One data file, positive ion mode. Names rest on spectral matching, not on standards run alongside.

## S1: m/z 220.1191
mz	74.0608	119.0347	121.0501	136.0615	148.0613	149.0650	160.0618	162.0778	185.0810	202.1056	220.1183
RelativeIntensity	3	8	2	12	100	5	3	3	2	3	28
assignment	-	C5H3N4+	-	C5H6N5+ (C5H8O lost)	C6H6N5+ (C4H8O lost)	-	-	-	-	-	precursor
Interpretation: The ion is C10H14N5O+. Confidence 1.00. RT = 21 s

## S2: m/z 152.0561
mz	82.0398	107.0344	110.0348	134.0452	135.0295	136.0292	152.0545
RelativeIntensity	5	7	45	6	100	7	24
assignment	C3H4N3+ (C2H2N2O lost)	C4H3N4+ (CH3NO lost)	C4H4N3O+ (CH2N2 lost)	C5H4N5+ (H2O lost)	C5H3N4O+ (NH3 lost)	-	precursor
Interpretation: The ion is C5H6N5O+. Likely class: Imidazopyrimidines. Confidence 1.00. RT = 42 s

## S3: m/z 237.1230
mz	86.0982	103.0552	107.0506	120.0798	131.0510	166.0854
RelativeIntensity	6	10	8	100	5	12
assignment	-	-	-	C8H10N+	-	C9H12NO2+ (C3H5NO lost)
Interpretation: Likely formula C12H16N2O3 ([M+H]+, ion C12H17N2O3+). Likely class: Carboxylic acids and derivatives. Confidence 0.98. RT = 53 s.
Possible structures for C12H16N2O3 [M+H]+ (probability): 2-(ethylcarbamoylamino)-3-phenylpropanoic acid, CCNC(=O)NC(Cc1ccccc1)C(=O)O: 0.14 | Ala-phe, CC(N)C(=O)NC(Cc1ccccc1)C(=O)O: 0.11 | beta-Ala-Phe, NCCC(=O)NC(Cc1ccccc1)C(=O)O: 0.05 | none of these: 0.70

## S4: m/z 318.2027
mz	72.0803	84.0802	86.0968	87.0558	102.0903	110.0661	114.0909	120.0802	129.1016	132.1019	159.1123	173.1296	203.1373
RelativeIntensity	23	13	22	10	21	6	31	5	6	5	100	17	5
assignment	C4H10N+	C5H10N+	C5H12N+	C3H7N2O+	C5H12NO+	-	C6H12NO+	C8H10N+	C6H13N2O+	C6H14NO2+	C7H15N2O2+	-	C9H19N2O3+
Interpretation: Likely formula C14H27N3O5 ([M+H]+, ion C14H28N3O5+). Likely class: Carboxylic acids and derivatives. Confidence 0.99. RT = 131 s.
Possible structures for C14H27N3O5 [M+H]+ (probability): Ser-Val-Leu, CC(C)CC(NC(=O)C(NC(=O)C(N)CO)C(C)C)C(=O)O: 0.14 | Ser-Val-Ile, CCC(C)C(NC(=O)C(NC(=O)C(N)CO)C(C)C)C(=O)O: 0.07 | none of these: 0.79

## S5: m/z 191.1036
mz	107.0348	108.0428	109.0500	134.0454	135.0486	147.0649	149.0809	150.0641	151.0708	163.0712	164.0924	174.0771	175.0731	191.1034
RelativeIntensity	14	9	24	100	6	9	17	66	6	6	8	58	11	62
assignment	C4H3N4+ (C4H8N2 lost)	-	C4H5N4+ (C4H6N2 lost)	C5H4N5+ (C3H7N lost)	-	C7H7N4+ (CH4N2 lost)	C7H9N4+ (CH2N2 lost)	-	-	C6H7N6+ (C2H4 lost)	C7H10N5+ (HCN lost)	C8H8N5+ (NH3 lost)	-	precursor
Interpretation: Likely formula C8H10N6 ([M+H]+, ion C8H11N6+). Confidence 0.99. RT = 146 s.
Possible structures for C8H10N6 [M+H]+ (probability): 6-N-cyclopropyl-7H-purine-2,6-diamine, Nc1nc(NC2CC2)c2[nH]cnc2n1: 0.47 | none of these: 0.53

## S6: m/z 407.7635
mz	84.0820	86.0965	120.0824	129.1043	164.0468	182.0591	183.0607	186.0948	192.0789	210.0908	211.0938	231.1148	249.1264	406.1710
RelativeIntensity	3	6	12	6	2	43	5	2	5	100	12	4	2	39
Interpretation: No annotation. RT = 186 s

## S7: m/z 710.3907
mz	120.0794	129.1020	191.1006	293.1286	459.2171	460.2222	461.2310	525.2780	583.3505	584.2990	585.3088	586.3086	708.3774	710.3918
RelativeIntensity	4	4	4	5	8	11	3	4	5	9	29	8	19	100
assignment	C8H10N+	C6H13N2O+	-	-	-	-	-	-	-	-	-	C36H37FN7+	-	precursor
Interpretation: Formula C39H48FN9O3 ([M+H]+), rings plus double bonds: 20. No structure assigned. RT = 270 s

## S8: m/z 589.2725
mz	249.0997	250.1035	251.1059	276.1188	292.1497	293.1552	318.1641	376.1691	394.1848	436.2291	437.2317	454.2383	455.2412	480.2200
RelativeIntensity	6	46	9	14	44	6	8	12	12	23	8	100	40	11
assignment	-	-	-	-	C20H19FN+	-	C22H21FN+	-	-	C30H29FN2+•	-	-	-	C31H29FN2O2+•
Interpretation: Likely formula C34H37FN2O6 ([M+H]+, ion C34H38FN2O6+). Likely class: Pyrroles. Confidence 0.98. RT = 322 s.
Possible structures for C34H37FN2O6 [M+H]+ (probability): COC(=O)CC(O)CC(O)CCn1c(-c2ccc(F)cc2)c(-c2ccccc2)c(C(=O)Nc2ccc(O)cc2)c1C(C)C (in silico): 0.06 | COC(=O)CC(O)CC(O)CCn1c(-c2ccc(F)cc2)c(-c2ccccc2)c(C(=O)Nc2ccccc2O)c1C(C)C (in silico): 0.06 | none of these: 0.88

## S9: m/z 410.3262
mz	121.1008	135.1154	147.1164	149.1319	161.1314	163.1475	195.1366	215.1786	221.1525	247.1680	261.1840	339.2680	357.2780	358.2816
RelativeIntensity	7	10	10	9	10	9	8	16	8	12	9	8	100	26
assignment	C9H13+	C10H15+	C11H15+	C11H17+	C12H17+	C12H19+	C12H19O2+	C16H23+	C14H21O2+	-	-	C24H35O+ (H9NO3 lost)	C24H37O2+ (2 H2O + NH3 lost)	-
Interpretation: Formula C24H40O4, ion [M+NH4]+. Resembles Deoxycholic acid (OC(=O)CCC(C)C1CCC2C3CCC4CC(O)CCC4(C)C3CC(O)C12C) but not peak for peak; possibly an isomer. Ambiguous: ChenoDeoxyCholic acid (CC(CCC(=O)O)C1CCC2C3C(O)CC4CC(O)CCC4(C)C3CCC12C) fits too. RT = 354 s

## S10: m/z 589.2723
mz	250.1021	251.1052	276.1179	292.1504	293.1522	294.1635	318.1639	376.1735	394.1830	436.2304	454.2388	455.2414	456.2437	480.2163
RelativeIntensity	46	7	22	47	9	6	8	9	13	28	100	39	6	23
assignment	C17H13FN+	-	C19H15FN+	-	-	C20H21FN+	C22H21FN+	C20H26NO6+	C27H23FN2+•	C30H29FN2+•	-	-	-	-
Interpretation: Likely formula C34H37FN2O6 ([M+H]+, ion C34H38FN2O6+). Likely class: Pyrroles. Confidence 0.97. RT = 365 s.
Possible structures for C34H37FN2O6 [M+H]+ (probability): COC(=O)CC(O)CC(O)CCn1c(-c2ccc(F)cc2)c(-c2ccccc2)c(C(=O)Nc2ccc(O)cc2)c1C(C)C (in silico): 0.06 | COC(=O)CC(O)CC(O)CCn1c(-c2ccc(F)cc2)c(-c2ccccc2)c(C(=O)Nc2ccccc2O)c1C(C)C (in silico): 0.06 | none of these: 0.88

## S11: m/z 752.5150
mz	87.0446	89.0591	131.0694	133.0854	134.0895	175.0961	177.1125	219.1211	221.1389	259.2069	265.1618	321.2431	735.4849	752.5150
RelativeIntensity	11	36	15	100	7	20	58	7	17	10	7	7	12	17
assignment	C4H7O2+	C4H9O2+	C6H11O3+	C6H13O3+	-	C8H15O4+	-	C10H19O5+	-	-	-	-	C38H71O13+ (NH3 lost)	precursor
Interpretation: Likely formula C38H70O13 ([M+NH4]+, ion C38H74NO13+). Confidence 0.92. RT = 369 s.
Possible structures for C38H70O13 [M+NH4]+ (probability): CC(C)(C)CC(C)(C)c1ccc(OCCOCCOCCOCCOCCOCCOCCOCCOCCOCCOCCOCCO)cc1: 0.48 | CCCCCCCCc1ccc(OCCOCCOCCOCCOCCOCCOCCOCCOCCOCCOCCOCCO)cc1: 0.07 | none of these: 0.45

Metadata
Species: Homo sapiens
Instrument: maXis
Preparation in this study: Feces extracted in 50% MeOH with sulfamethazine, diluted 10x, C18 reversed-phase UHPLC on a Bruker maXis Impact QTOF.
This injection: material: feces; treatment: with buffer; clinical group: HIV infection with opioid and methamphetamine addiction; method: C18 RP-UHPLC, Bruker maXis Impact; extract: 50% methanol
Title: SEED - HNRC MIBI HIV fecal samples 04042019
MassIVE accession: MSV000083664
